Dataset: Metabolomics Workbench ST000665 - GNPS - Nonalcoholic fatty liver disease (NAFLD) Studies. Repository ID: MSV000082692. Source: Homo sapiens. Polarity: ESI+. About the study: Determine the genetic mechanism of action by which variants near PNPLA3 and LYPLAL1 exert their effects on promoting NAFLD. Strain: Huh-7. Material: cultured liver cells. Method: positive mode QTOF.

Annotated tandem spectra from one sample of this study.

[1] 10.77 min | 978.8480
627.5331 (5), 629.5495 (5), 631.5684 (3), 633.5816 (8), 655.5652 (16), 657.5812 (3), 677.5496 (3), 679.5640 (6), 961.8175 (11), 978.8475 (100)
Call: Ion formula C63H112NO6+; adduct and structure open. Class: Glycerolipids. Confidence 0.98.
Peak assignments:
- 627.5331 C41H71O4+
- 629.5495 C41H73O4+
- 631.5684 C41H75O4+
- 633.5816 C41H77O4+
- 655.5652 C43H75O4+
- 657.5812 C43H77O4+
- 677.5496 C45H73O4+
- 679.5640 C45H75O4+
- 978.8475 C63H112NO6+ (precursor)

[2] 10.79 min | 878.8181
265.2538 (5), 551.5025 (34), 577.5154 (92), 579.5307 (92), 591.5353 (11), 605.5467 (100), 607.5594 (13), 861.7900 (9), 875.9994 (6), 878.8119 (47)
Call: Level 3: TG 52:1 | C55H104O6 | [M+NH4]+.
Peak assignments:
- 265.2538 C18H33O+
- 551.5025 C35H67O4+
- 591.5353 C38H71O4+
- 861.7900 C55H105O6+ (NH3 lost)
- 878.8119 C55H108NO6+ (precursor)

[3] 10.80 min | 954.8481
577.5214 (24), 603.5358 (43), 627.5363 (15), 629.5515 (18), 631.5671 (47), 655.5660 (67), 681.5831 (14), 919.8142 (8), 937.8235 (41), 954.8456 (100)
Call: triacylglycerol; TG 58:5; C61H108O6; [M+NH4]+.
Peak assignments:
- 577.5214 C37H69O4+
- 603.5358 C39H71O4+
- 627.5363 C41H71O4+
- 629.5515 C41H73O4+
- 631.5671 C41H75O4+
- 655.5660 C43H75O4+
- 681.5831 C45H77O4+
- 919.8142 C61H107O5+ (H2O + NH3 lost)
- 937.8235 C61H109O6+ (NH3 lost)
- 954.8456 C61H112NO6+ (precursor)

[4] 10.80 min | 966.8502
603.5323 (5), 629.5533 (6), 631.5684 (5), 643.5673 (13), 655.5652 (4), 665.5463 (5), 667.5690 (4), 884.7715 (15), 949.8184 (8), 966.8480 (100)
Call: Ion formula C62H112NO6+; adduct and structure open. Class: Glycerolipids. Confidence 0.97.
Peak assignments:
- 603.5323 C39H71O4+
- 629.5533 C41H73O4+
- 631.5684 C41H75O4+
- 643.5673 C42H75O4+
- 655.5652 C43H75O4+
- 667.5690 C44H75O4+
- 884.7715 C56H102NO6+ (C6H10 lost)
- 949.8184 C62H109O6+ (NH3 lost)
- 966.8480 C62H112NO6+ (precursor)

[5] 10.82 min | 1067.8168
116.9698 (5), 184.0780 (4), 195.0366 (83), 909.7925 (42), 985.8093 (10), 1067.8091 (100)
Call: Not annotated.

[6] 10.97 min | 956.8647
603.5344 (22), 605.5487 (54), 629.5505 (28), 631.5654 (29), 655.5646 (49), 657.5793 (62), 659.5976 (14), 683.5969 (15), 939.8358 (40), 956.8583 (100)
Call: triacylglycerol; TG 58:4; C61H110O6; [M+NH4]+.
Peak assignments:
- 603.5344 C39H71O4+
- 605.5487 C39H73O4+
- 629.5505 C41H73O4+
- 631.5654 C41H75O4+
- 655.5646 C43H75O4+
- 657.5793 C43H77O4+
- 659.5976 C43H79O4+
- 683.5969 C45H79O4+
- 939.8358 C61H111O6+ (NH3 lost)
- 956.8583 C61H114NO6+ (precursor)

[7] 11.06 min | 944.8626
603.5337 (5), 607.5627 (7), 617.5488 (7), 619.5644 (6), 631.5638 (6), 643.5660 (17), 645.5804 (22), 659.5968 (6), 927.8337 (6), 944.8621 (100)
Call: Ion formula C60H114NO6+; adduct and structure open. Class: Glycerolipids. Confidence 0.98.
Peak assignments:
- 603.5337 C39H71O4+
- 617.5488 C40H73O4+
- 619.5644 C40H75O4+
- 631.5638 C41H75O4+
- 643.5660 C42H75O4+
- 645.5804 C42H77O4+
- 659.5968 C43H79O4+
- 944.8621 C60H114NO6+ (precursor)

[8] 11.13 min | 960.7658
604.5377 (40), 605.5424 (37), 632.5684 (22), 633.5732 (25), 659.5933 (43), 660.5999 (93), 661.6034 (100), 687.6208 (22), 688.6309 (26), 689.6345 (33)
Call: No annotation.

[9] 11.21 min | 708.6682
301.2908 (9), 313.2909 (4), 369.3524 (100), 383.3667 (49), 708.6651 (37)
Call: [M+NH4]+ of CE 21:2, C48H82O2 (rule-based lipid annotation).
Peak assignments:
- 301.2908 C22H37+
- 313.2909 C23H37+
- 369.3524 C27H45+
- 383.3667 C28H47+
- 708.6651 C48H86NO2+ (precursor)

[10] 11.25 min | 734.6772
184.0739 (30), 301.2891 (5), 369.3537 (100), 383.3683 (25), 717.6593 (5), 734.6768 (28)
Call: Level 3: CE 23:3 | C50H84O2 | [M+NH4]+.
Peak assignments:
- 301.2891 C22H37+
- 369.3537 C27H45+
- 383.3683 C28H47+
- 717.6593 C50H85O2+ (NH3 lost)
- 734.6768 C50H88NO2+ (precursor)

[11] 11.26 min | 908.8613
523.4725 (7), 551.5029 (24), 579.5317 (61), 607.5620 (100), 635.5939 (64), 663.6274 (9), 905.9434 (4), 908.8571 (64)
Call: Lipid: TG 54:0 (C57H110O6, [M+NH4]+).
Peak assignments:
- 523.4725 C33H63O4+
- 551.5029 C35H67O4+
- 663.6274 C43H83O4+
- 908.8571 C57H114NO6+ (precursor)

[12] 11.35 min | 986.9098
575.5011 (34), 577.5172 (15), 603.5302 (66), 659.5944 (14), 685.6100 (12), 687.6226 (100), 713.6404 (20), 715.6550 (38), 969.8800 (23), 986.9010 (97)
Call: Level 4: C63H120NO6+.
Peak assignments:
- 575.5011 C37H67O4+
- 577.5172 C37H69O4+
- 687.6226 C44H81NO4+•
